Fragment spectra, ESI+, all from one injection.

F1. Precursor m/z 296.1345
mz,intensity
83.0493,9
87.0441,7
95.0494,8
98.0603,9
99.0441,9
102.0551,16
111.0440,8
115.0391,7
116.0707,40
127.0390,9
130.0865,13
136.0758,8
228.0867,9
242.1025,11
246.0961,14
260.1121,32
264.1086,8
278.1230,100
C11H22NO8+; most likely C11H21NO8 as [M+H]+. No structure assigned. (p = 0.95). RT 0.7 min.
Peaks: 83.0493: C5H7O+; 87.0441: C4H7O2+; 95.0494: C6H7O+; 98.0603: C5H8NO+; 99.0441: C5H7O2+; 102.0551: C4H8NO2+; 111.0440: C6H7O2+; 115.0391: C5H7O3+; 116.0707: C5H10NO2+; 127.0390: C6H7O3+; 130.0865: C6H12NO2+; 136.0758: C8H10NO+; 228.0867: C10H14NO5+; 242.1025: C11H16NO5+; 260.1121: C11H18NO6+; 264.1086: C10H18NO7+; 278.1230: C11H20NO7+

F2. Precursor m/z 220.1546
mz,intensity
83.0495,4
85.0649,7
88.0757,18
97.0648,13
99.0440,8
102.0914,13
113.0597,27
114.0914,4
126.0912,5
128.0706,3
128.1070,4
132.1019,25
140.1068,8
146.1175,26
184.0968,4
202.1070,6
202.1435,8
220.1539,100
Composition C10H22NO4+; not identified further. (p = 0.91). RT 0.7 min.
Peaks: 83.0495: C5H7O+; 85.0649: C5H9O+; 88.0757: C4H10NO+; 97.0648: C6H9O+; 99.0440: C5H7O2+; 102.0914: C5H12NO+; 113.0597: C6H9O2+; 114.0914: C6H12NO+; 126.0912: C7H12NO+; 128.1070: C7H14NO+; 132.1019: C6H14NO2+; 140.1068: C8H14NO+; 146.1175: C7H16NO2+; 202.1435: C10H20NO3+; 220.1539: precursor

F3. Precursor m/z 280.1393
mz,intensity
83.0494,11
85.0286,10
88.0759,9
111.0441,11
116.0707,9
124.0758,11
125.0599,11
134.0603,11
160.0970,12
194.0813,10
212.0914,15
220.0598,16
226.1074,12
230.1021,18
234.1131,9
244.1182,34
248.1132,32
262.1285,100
C11H22NO7+; most likely C11H21NO7 as [M+H]+. No structure assigned. (p = 0.86). RT 0.7 min.
Peaks: 83.0494: C5H7O+; 85.0286: C4H5O2+; 88.0759: C4H10NO+; 111.0441: C6H7O2+; 116.0707: C5H10NO2+; 124.0758: C7H10NO+; 125.0599: C7H9O2+; 134.0603: C8H8NO+; 160.0970: C7H14NO3+; 194.0813: C10H12NO3+; 212.0914: C10H14NO4+; 226.1074: C11H16NO4+; 230.1021: C10H16NO5+; 244.1182: C11H18NO5+; 248.1132: C10H18NO6+; 262.1285: C11H20NO6+

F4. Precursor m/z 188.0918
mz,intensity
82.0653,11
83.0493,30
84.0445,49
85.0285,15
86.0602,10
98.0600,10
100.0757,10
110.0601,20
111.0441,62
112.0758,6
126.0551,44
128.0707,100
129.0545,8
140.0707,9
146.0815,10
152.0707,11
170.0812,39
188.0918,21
Composition C8H14NO4+; not identified further. Class: Organooxygen compounds. (p = 1.00). RT 0.7 min.
Peaks: 82.0653: C5H8N+; 83.0493: C5H7O+; 84.0445: C4H6NO+; 85.0285: C4H5O2+; 86.0602: C4H8NO+; 98.0600: C5H8NO+; 100.0757: C5H10NO+; 110.0601: C6H8NO+; 111.0441: C6H7O2+; 112.0758: C6H10NO+; 126.0551: C6H8NO2+; 128.0707: C6H10NO2+; 129.0545: C6H9O3+; 140.0707: C7H10NO2+; 146.0815: C6H12NO3+; 152.0707: C8H10NO2+; 170.0812: C8H12NO3+; 188.0918: precursor

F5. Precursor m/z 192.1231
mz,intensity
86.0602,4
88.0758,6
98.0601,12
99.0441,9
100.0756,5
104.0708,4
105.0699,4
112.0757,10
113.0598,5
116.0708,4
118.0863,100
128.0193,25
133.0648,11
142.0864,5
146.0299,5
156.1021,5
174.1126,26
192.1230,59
C8H18NO4+; most likely C8H17NO4 as [M+H]+. No structure assigned. (p = 0.93). RT 0.7 min.
Peaks: 88.0758: C4H10NO+; 98.0601: C5H8NO+; 99.0441: C5H7O2+; 100.0756: C5H10NO+; 112.0757: C6H10NO+; 113.0598: C6H9O2+; 118.0863: C5H12NO2+; 142.0864: C7H12NO2+; 156.1021: C8H14NO2+; 174.1126: C8H16NO3+; 192.1230: precursor

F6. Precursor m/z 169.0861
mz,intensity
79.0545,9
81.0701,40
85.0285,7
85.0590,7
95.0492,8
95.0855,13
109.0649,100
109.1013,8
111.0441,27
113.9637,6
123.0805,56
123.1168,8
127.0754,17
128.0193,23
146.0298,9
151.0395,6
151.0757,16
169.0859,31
Composition C9H13O3+; not identified further. (p = 1.00). RT 0.7 min.
Peaks: 79.0545: C6H7+; 81.0701: C6H9+; 85.0285: C4H5O2+; 95.0492: C6H7O+; 95.0855: C7H11+; 109.0649: C7H9O+; 111.0441: C6H7O2+; 123.0805: C8H11O+; 127.0754: C7H11O2+; 151.0757: C9H11O2+; 169.0859: precursor

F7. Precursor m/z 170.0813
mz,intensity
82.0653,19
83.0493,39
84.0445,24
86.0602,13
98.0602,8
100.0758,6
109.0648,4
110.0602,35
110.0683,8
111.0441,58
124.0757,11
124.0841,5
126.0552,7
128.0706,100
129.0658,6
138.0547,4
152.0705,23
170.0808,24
Composition C8H12NO3+; not identified further. May be an in-source fragment. (p = 1.00). RT 0.8 min.
Peaks: 82.0653: C5H8N+; 83.0493: C5H7O+; 84.0445: C4H6NO+; 86.0602: C4H8NO+; 98.0602: C5H8NO+; 100.0758: C5H10NO+; 110.0602: C6H8NO+; 111.0441: C6H7O2+; 124.0757: C7H10NO+; 126.0552: C6H8NO2+; 128.0706: C6H10NO2+; 138.0547: C7H8NO2+; 152.0705: C8H10NO2+; 170.0808: precursor

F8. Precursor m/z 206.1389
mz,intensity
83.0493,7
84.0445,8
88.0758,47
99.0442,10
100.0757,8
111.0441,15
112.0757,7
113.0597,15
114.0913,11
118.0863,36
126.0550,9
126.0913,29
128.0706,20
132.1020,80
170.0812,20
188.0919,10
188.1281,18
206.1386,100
Composition C9H20NO4+; not identified further. (p = 1.00). RT 0.8 min.
Peaks: 83.0493: C5H7O+; 84.0445: C4H6NO+; 88.0758: C4H10NO+; 99.0442: C5H7O2+; 100.0757: C5H10NO+; 111.0441: C6H7O2+; 112.0757: C6H10NO+; 113.0597: C6H9O2+; 114.0913: C6H12NO+; 118.0863: C5H12NO2+; 126.0550: C6H8NO2+; 126.0913: C7H12NO+; 128.0706: C6H10NO2+; 132.1020: C6H14NO2+; 188.1281: C9H18NO3+; 206.1386: precursor

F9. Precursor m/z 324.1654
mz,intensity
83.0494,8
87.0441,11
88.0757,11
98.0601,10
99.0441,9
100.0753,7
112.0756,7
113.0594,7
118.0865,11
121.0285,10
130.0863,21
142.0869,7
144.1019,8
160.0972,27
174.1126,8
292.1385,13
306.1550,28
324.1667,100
Composition C13H26NO8+; not identified further. (p = 0.91). RT 0.8 min.
Peaks: 83.0494: C5H7O+; 87.0441: C4H7O2+; 88.0757: C4H10NO+; 98.0601: C5H8NO+; 99.0441: C5H7O2+; 100.0753: C5H10NO+; 112.0756: C6H10NO+; 113.0594: C6H9O2+; 118.0865: C5H12NO2+; 121.0285: C7H5O2+; 130.0863: C6H12NO2+; 142.0869: C7H12NO2+; 144.1019: C7H14NO2+; 160.0972: C7H14NO3+; 174.1126: C8H16NO3+; 292.1385: C12H22NO7+; 306.1550: C13H24NO7+; 324.1667: precursor

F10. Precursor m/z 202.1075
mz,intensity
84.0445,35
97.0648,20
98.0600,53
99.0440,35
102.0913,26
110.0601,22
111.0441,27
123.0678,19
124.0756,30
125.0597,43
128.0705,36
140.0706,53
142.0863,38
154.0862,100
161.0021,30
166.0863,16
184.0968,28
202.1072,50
Composition C9H16NO4+; not identified further. (p = 1.00). RT 0.9 min.
Peaks: 84.0445: C4H6NO+; 97.0648: C6H9O+; 98.0600: C5H8NO+; 99.0440: C5H7O2+; 102.0913: C5H12NO+; 110.0601: C6H8NO+; 111.0441: C6H7O2+; 123.0678: C7H9NO+•; 124.0756: C7H10NO+; 125.0597: C7H9O2+; 128.0705: C6H10NO2+; 140.0706: C7H10NO2+; 142.0863: C7H12NO2+; 154.0862: C8H12NO2+; 166.0863: C9H12NO2+; 184.0968: C9H14NO3+; 202.1072: precursor

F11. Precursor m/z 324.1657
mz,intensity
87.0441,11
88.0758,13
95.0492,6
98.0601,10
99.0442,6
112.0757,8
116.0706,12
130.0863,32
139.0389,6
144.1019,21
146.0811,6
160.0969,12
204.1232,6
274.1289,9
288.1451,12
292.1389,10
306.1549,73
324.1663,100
C13H26NO8+; most likely C13H25NO8 as [M+H]+. No structure assigned. (p = 0.92). RT 0.9 min.
Peaks: 87.0441: C4H7O2+; 88.0758: C4H10NO+; 95.0492: C6H7O+; 98.0601: C5H8NO+; 99.0442: C5H7O2+; 112.0757: C6H10NO+; 116.0706: C5H10NO2+; 130.0863: C6H12NO2+; 139.0389: C7H7O3+; 144.1019: C7H14NO2+; 146.0811: C6H12NO3+; 160.0969: C7H14NO3+; 204.1232: C9H18NO4+; 274.1289: C12H20NO6+; 288.1451: C13H22NO6+; 292.1389: C12H22NO7+; 306.1549: C13H24NO7+; 324.1663: precursor

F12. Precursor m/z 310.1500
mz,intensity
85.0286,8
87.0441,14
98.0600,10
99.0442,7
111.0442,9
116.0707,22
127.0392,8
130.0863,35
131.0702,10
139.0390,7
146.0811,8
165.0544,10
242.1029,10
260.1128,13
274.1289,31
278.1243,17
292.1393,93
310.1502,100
C12H24NO8+; most likely C12H23NO8 as [M+H]+. No structure assigned. (p = 0.93). RT 0.9 min.
Peaks: 85.0286: C4H5O2+; 87.0441: C4H7O2+; 98.0600: C5H8NO+; 99.0442: C5H7O2+; 111.0442: C6H7O2+; 116.0707: C5H10NO2+; 127.0392: C6H7O3+; 130.0863: C6H12NO2+; 131.0702: C6H11O3+; 139.0390: C7H7O3+; 146.0811: C6H12NO3+; 165.0544: C9H9O3+; 242.1029: C11H16NO5+; 260.1128: C11H18NO6+; 274.1289: C12H20NO6+; 278.1243: C11H20NO7+; 292.1393: C12H22NO7+; 310.1502: precursor

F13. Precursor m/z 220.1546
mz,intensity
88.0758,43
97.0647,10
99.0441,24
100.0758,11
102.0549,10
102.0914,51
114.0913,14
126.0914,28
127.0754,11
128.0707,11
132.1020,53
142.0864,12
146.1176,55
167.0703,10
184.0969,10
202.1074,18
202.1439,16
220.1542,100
Composition C10H22NO4+; not identified further. (p = 0.91). RT 0.9 min.
Peaks: 88.0758: C4H10NO+; 97.0647: C6H9O+; 99.0441: C5H7O2+; 100.0758: C5H10NO+; 102.0549: C4H8NO2+; 102.0914: C5H12NO+; 114.0913: C6H12NO+; 126.0914: C7H12NO+; 127.0754: C7H11O2+; 132.1020: C6H14NO2+; 142.0864: C7H12NO2+; 146.1176: C7H16NO2+; 202.1439: C10H20NO3+; 220.1542: precursor

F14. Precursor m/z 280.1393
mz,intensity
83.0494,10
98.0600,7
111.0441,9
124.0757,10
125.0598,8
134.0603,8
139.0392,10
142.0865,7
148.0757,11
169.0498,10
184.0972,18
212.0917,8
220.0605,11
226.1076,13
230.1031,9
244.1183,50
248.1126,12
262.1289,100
C11H22NO7+; most likely C11H21NO7 as [M+H]+. No structure assigned. (p = 0.93). RT 0.9 min.
Ranked candidates for C11H21NO7 [M+H]+: CC(=O)NC1C(O)CC(C)(O)OC1C(O)C(O)CO (6%); COC(=O)C1(O)CC(O)C(C)C(C(O)C(O)CN)O1 (4%); not listed (90%)
Peaks: 83.0494: C5H7O+; 98.0600: C5H8NO+; 111.0441: C6H7O2+; 124.0757: C7H10NO+; 125.0598: C7H9O2+; 134.0603: C8H8NO+; 139.0392: C7H7O3+; 142.0865: C7H12NO2+; 148.0757: C9H10NO+; 169.0498: C8H9O4+; 184.0972: C9H14NO3+; 212.0917: C10H14NO4+; 226.1076: C11H16NO4+; 230.1031: C10H16NO5+; 244.1183: C11H18NO5+; 248.1126: C10H18NO6+; 262.1289: C11H20NO6+

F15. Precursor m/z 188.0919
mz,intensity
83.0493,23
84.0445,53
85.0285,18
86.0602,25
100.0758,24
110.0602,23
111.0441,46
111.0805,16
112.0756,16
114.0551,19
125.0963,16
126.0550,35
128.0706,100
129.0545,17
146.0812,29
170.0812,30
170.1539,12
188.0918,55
Composition C8H14NO4+; not identified further. Class: Organooxygen compounds. (p = 1.00). RT 0.9 min.
Peaks: 83.0493: C5H7O+; 84.0445: C4H6NO+; 85.0285: C4H5O2+; 86.0602: C4H8NO+; 100.0758: C5H10NO+; 110.0602: C6H8NO+; 111.0441: C6H7O2+; 111.0805: C7H11O+; 112.0756: C6H10NO+; 114.0551: C5H8NO2+; 126.0550: C6H8NO2+; 128.0706: C6H10NO2+; 129.0545: C6H9O3+; 146.0812: C6H12NO3+; 170.0812: C8H12NO3+; 188.0918: precursor

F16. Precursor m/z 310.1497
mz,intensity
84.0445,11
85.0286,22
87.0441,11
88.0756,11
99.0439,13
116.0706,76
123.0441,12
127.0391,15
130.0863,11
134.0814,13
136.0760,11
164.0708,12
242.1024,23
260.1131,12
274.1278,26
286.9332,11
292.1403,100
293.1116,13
C12H24NO8+; most likely C12H23NO8 as [M+H]+. No structure assigned. (p = 0.93). RT 1.0 min.
Peaks: 84.0445: C4H6NO+; 85.0286: C4H5O2+; 87.0441: C4H7O2+; 88.0756: C4H10NO+; 99.0439: C5H7O2+; 116.0706: C5H10NO2+; 123.0441: C7H7O2+; 127.0391: C6H7O3+; 130.0863: C6H12NO2+; 134.0814: C5H12NO3+; 136.0760: C8H10NO+; 164.0708: C9H10NO2+; 242.1024: C11H16NO5+; 260.1131: C11H18NO6+; 274.1278: C12H20NO6+; 292.1403: C12H22NO7+

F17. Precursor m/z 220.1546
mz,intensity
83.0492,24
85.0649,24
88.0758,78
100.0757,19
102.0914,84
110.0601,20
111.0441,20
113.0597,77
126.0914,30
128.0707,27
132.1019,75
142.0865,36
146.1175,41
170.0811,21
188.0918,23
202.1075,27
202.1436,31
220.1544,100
Composition C10H22NO4+; not identified further. (p = 0.98). RT 1.0 min.
Peaks: 83.0492: C5H7O+; 85.0649: C5H9O+; 88.0758: C4H10NO+; 100.0757: C5H10NO+; 102.0914: C5H12NO+; 110.0601: C6H8NO+; 111.0441: C6H7O2+; 113.0597: C6H9O2+; 126.0914: C7H12NO+; 132.1019: C6H14NO2+; 142.0865: C7H12NO2+; 146.1175: C7H16NO2+; 202.1436: C10H20NO3+; 220.1544: precursor

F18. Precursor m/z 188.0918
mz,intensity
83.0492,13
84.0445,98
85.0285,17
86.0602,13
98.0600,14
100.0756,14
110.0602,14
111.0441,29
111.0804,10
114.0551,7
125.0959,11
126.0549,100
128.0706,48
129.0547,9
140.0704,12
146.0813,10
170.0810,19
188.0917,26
Composition C8H14NO4+; not identified further. (p = 1.00). RT 1.0 min.
Peaks: 83.0492: C5H7O+; 84.0445: C4H6NO+; 85.0285: C4H5O2+; 86.0602: C4H8NO+; 98.0600: C5H8NO+; 100.0756: C5H10NO+; 110.0602: C6H8NO+; 111.0441: C6H7O2+; 111.0804: C7H11O+; 114.0551: C5H8NO2+; 126.0549: C6H8NO2+; 128.0706: C6H10NO2+; 129.0547: C6H9O3+; 140.0704: C7H10NO2+; 146.0813: C6H12NO3+; 170.0810: C8H12NO3+; 188.0917: precursor

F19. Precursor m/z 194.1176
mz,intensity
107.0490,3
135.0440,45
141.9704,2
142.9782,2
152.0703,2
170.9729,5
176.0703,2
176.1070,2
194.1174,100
Composition C11H16NO2+; not identified further. (p = 1.00). RT 1.3 min.
Peaks: 107.0490: C7H7O+; 135.0440: C8H7O2+; 176.1070: C11H14NO+; 194.1174: precursor

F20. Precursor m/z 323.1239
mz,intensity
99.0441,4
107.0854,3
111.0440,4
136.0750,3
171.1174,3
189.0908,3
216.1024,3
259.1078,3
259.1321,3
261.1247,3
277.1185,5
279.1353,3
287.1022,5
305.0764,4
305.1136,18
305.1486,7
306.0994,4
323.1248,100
Composition C15H19N2O6+; not identified further. (p = 1.00). RT 1.4 min.
Peaks: 99.0441: C5H7O2+; 107.0854: C8H11+; 111.0440: C6H7O2+; 136.0750: C8H10NO+; 171.1174: C13H15+; 189.0908: C12H13O2+; 216.1024: C13H14NO2+; 259.1078: C14H15N2O3+; 277.1185: C14H17N2O4+; 287.1022: C15H15N2O4+; 305.1136: C15H17N2O5+; 323.1248: precursor

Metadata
Source given for the study: environmental samples
Mass spectrometer: Q Exactive
Extract: solid phase extraction (PPL), methanol
Material: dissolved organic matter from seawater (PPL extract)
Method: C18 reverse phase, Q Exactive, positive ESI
Study: Lab ETNP 2017 and 2018
MassIVE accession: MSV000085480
